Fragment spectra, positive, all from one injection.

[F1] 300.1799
MZ:60.081 | abundance:18.8 | annotation:C3H10N+,
MZ:69.070 | abundance:33.3 | annotation:C5H9+,
MZ:79.054 | abundance:10.3 | annotation:C6H7+,
MZ:85.029 | abundance:83.8 | annotation:C4H5O2+,
MZ:93.070 | abundance:22.6 | annotation:C7H9+,
MZ:97.065 | abundance:49.0 | annotation:C6H9O+,
MZ:139.075 | abundance:19.3 | annotation:C8H11O2+,
MZ:223.097 | abundance:19.1 | annotation:C12H15O4+ (C3H11NO lost),
MZ:232.118 | abundance:7.6 | annotation:C10H18NO5+ (C5H8 lost),
MZ:300.180 | abundance:100.0 | annotation:precursor
Annotation: [M+H]+ of CAR 8:2;O, C15H25NO5 (rule-based lipid annotation). Only the carbons, unsaturation and extra oxygens of the chain are known. tR 2.0 min.

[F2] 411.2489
MZ:61.040 | abundance:4.1,
MZ:84.081 | abundance:4.1 | annotation:C5H10N+,
MZ:86.060 | abundance:4.4 | annotation:C4H8NO+,
MZ:100.076 | abundance:100.0 | annotation:C5H10NO+,
MZ:169.134 | abundance:68.9 | annotation:C9H17N2O+,
MZ:170.137 | abundance:4.6,
MZ:175.098 | abundance:4.1,
MZ:267.058 | abundance:4.4,
MZ:393.238 | abundance:31.4 | annotation:C21H33N2O5+ (H2O lost),
MZ:411.250 | abundance:21.9 | annotation:precursor
Annotation: Tentative composition C21H35N2O6+. tR 2.0 min.

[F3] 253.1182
MZ:82.065 | abundance:22.0 | annotation:C5H8N+,
MZ:84.045 | abundance:15.5 | annotation:C4H6NO+,
MZ:84.081 | abundance:30.8 | annotation:C5H10N+,
MZ:96.044 | abundance:32.4 | annotation:C5H6NO+,
MZ:105.034 | abundance:100.0 | annotation:C7H5O+,
MZ:106.037 | abundance:12.4,
MZ:120.081 | abundance:18.0 | annotation:C8H10N+,
MZ:128.071 | abundance:26.7 | annotation:C6H10NO2+,
MZ:165.102 | abundance:12.5 | annotation:C9H13N2O+ (C3H4O3 lost),
MZ:166.086 | abundance:61.1 | annotation:C9H12NO2+ (C3H5NO2 lost)
Annotation: Likely formula C12H16N2O4 ([M+H]+, ion C12H17N2O4+). Likely class: Carboxylic acids and derivatives. tR 2.0 min.

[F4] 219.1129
MZ:61.040 | abundance:17.2,
MZ:62.060 | abundance:31.8 | annotation:C2H8NO+,
MZ:86.096 | abundance:21.9,
MZ:130.065 | abundance:100.0 | annotation:C9H8N+ (C3H7NO2 lost),
MZ:165.091 | abundance:13.5 | annotation:C10H13O2+ (C2H2N2 lost),
MZ:172.097 | abundance:16.2,
MZ:177.967 | abundance:14.9,
MZ:201.101 | abundance:11.5,
MZ:202.086 | abundance:13.7 | annotation:C12H12NO2+ (NH3 lost),
MZ:219.113 | abundance:19.2 | annotation:precursor
Annotation: Likely formula C12H14N2O2 ([M+H]+, ion C12H15N2O2+). tR 2.1 min.
Structure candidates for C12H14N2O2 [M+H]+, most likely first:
NCCOC(=O)Cc1c[nH]c2ccccc12 (in silico) (0.21)
not listed (0.79)

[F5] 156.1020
MZ:69.070 | abundance:7.8 | annotation:C5H9+ (C3H5NO2 lost),
MZ:81.070 | abundance:5.6 | annotation:C6H9+ (C2H5NO2 lost),
MZ:86.097 | abundance:100.0 | annotation:C5H12N+ (C3H2O2 lost),
MZ:109.065 | abundance:4.1 | annotation:C7H9O+ (CH5NO lost),
MZ:110.071 | abundance:9.3,
MZ:114.055 | abundance:3.4,
MZ:114.066 | abundance:5.6,
MZ:128.107 | abundance:21.5 | annotation:C7H14NO+ (CO lost),
MZ:130.065 | abundance:11.7,
MZ:156.101 | abundance:3.5 | annotation:precursor
Annotation: Composition C8H14NO2+; not identified further. tR 2.1 min.
Structure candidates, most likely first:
N-Acetyl-allo-isoleucine, CCC(C)C(NC(C)=O)C(=O)O as [M+H-H2O]+ (0.12)
4-butyl-2-methyl-4H-1,3-oxazol-5-one, CCCCC1N=C(C)OC1=O as [M+H]+ (0.07)
N-acetyl-l-leucine, CC(=O)NC(CC(C)C)C(=O)O as [M+H-H2O]+ (0.06)
4-[(2S)-butan-2-yl]-2-methyl-4H-1,3-oxazol-5-one, CCC(C)C1N=C(C)OC1=O as [M+H]+ (0.05)
2-methyl-4-(2-methylpropyl)-4H-1,3-oxazol-5-one, CC1=NC(CC(C)C)C(=O)O1 as [M+H]+ (0.04)
not listed (0.66)

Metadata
Source: Homo sapiens
Mass spectrometer: Q Exactive
Method: C18 RP-UHPLC, positive mode, Q Exactive
Material: urine
Dataset: IIN - Seed Urine Data
Keywords: Urine, Diabetes, Human
Repository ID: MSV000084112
